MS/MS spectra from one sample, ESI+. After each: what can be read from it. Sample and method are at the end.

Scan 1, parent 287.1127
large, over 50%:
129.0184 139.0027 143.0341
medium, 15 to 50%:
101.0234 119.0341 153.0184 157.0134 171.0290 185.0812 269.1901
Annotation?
The ion is C13H19O7+. (p = 0.97). It comes off at 10.4 min.
Assigned peaks: 185.0812: C9H13O4+; 171.0290: C7H7O5+; 157.0134: C6H5O5+; 153.0184: C7H5O4+; 143.0341: C6H7O4+; 129.0184: C5H5O4+; 119.0341: C4H7O4+; 101.0234: C4H5O3+

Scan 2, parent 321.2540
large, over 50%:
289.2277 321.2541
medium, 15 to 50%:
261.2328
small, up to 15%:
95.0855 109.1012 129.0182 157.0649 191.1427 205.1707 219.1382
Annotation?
Ion C19H33N2O2+, likely [M+H]+ of C19H32N2O2; structure open. (p = 0.96). It comes off at 10.0 min.
Assigned peaks: 321.2541: C19H33N2O2+ precursor; 289.2277: C18H29N2O+ loss of CH4O; 261.2328: C17H29N2+ loss of C2H4O2

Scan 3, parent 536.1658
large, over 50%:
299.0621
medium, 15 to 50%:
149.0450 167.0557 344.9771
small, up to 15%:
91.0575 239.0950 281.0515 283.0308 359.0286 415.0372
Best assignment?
Unknown. It comes off at 12.3 min.

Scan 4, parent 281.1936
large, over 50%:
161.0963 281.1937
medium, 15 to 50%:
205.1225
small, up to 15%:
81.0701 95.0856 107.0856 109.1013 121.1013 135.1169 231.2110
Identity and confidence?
No annotation. It comes off at 10.1 min.

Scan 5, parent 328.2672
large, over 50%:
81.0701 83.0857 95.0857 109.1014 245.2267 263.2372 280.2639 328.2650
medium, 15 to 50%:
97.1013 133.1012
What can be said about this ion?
Unknown. It comes off at 11.1 min.

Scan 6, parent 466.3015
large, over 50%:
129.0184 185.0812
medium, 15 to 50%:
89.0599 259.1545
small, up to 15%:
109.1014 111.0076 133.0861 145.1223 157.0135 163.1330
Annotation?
Ion C22H44NO9+, likely [M+NH4]+ of C22H40O9; structure open. Class: Carboxylic acids and derivatives. (p = 0.98). It comes off at 10.6 min.
Assigned peaks: 259.1545: C13H23O5+; 185.0812: C9H13O4+; 163.1330: C8H19O3+; 157.0135: C6H5O5+; 145.1223: C8H17O2+; 129.0184: C5H5O4+; 89.0599: C4H9O2+
Chance of each structure for C22H40O9 [M+NH4]+: 0.19 CCCCOCCOCCOC(=O)CC(O)(CC(=O)OCCCC)C(=O)OCCCC (in silico); 0.81 other

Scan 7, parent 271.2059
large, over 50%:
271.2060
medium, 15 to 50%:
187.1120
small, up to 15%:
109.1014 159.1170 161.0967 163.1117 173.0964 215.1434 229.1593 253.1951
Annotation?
The ion is C19H27O+. (p = 1.00). It comes off at 11.0 min.
Assigned peaks: 271.2060: C19H27O+ precursor; 253.1951: C19H25+ loss of H2O; 229.1593: C16H21O+ loss of C3H6; 215.1434: C15H19O+ loss of C4H8; 187.1120: C13H15O+ loss of C6H12; 173.0964: C12H13O+ loss of C7H14; 163.1117: C11H15O+; 161.0967: C11H13O+; 159.1170: C12H15+; 109.1014: C8H13+

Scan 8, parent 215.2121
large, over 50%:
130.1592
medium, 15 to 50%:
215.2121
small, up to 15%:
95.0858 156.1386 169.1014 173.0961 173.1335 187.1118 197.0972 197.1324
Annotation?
Ion C12H27N2O+, likely [M+H]+ of C12H26N2O; structure open. (p = 0.95). It comes off at 9.6 min.
Assigned peaks: 215.2121: C12H27N2O+ precursor; 156.1386: C9H18NO+ loss of C3H9N; 130.1592: C8H20N+ loss of C4H7NO

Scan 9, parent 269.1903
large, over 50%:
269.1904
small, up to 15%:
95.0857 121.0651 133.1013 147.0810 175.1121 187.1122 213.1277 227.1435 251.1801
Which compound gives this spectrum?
The ion is C19H25O+. (p = 1.00). It comes off at 10.9 min.
Assigned peaks: 269.1904: C19H25O+ precursor; 251.1801: C19H23+ loss of H2O; 227.1435: C16H19O+ loss of C3H6; 213.1277: C15H17O+ loss of C4H8; 187.1122: C13H15O+ loss of C6H10; 175.1121: C12H15O+ loss of C7H10; 147.0810: C10H11O+; 133.1013: C10H13+; 121.0651: C8H9O+; 95.0857: C7H11+

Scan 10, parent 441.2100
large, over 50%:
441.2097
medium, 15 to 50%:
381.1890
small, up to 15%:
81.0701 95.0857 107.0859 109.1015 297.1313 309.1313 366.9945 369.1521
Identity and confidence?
Ion C20H34NaO9+, likely [M+Na]+ of C20H34O9; structure open. (p = 0.95). It comes off at 10.2 min.
Assigned peaks: 441.2097: C20H34NaO9+ precursor; 381.1890: C18H30NaO7+ loss of C2H4O2; 369.1521: C16H26NaO8+ loss of C4H8O; 309.1313: C14H22NaO6+; 297.1313: C13H22NaO6+; 109.1015: C8H13+; 107.0859: C8H11+; 95.0857: C7H11+; 81.0701: C6H9+

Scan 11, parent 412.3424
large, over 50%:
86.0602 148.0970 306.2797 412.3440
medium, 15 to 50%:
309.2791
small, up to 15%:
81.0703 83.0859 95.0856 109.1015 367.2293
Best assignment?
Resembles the [M+H]+ spectrum of FA 18:1 amide of gamma-aminobutyric acid (m/z 368.3159); the precursor differs by +C2H4O. Formula C24H45NO4, [M+H]+. The scaffold is a hypothesis. It comes off at 11.2 min.
Assigned peaks: 412.3440: C24H46NO4+ precursor; 309.2791: C20H37O2+; 148.0970: C6H14NO3+; 109.1015: C8H13+; 95.0856: C7H11+; 86.0602: C4H8NO+; 83.0859: C6H11+; 81.0703: C6H9+

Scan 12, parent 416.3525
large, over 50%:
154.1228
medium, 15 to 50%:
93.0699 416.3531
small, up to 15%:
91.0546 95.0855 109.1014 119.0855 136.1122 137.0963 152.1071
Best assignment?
The ion is C27H46NO2+. (p = 1.00). It comes off at 12.8 min.
Assigned peaks: 416.3531: C27H46NO2+ precursor; 154.1228: C9H16NO+; 152.1071: C9H14NO+; 137.0963: C9H13O+; 136.1122: C9H14N+; 119.0855: C9H11+; 109.1014: C8H13+; 95.0855: C7H11+; 93.0699: C7H9+; 91.0546: C7H7+

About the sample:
Source given for the study: environmental samples
MS platform: Q Exactive
Study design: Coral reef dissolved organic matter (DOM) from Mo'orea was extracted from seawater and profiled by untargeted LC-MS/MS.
Setting: coral reef, Mo'orea
Method: Q Exactive LC-MS/MS, PPL extract
Material: seawater DOM (PPL extract)
Title: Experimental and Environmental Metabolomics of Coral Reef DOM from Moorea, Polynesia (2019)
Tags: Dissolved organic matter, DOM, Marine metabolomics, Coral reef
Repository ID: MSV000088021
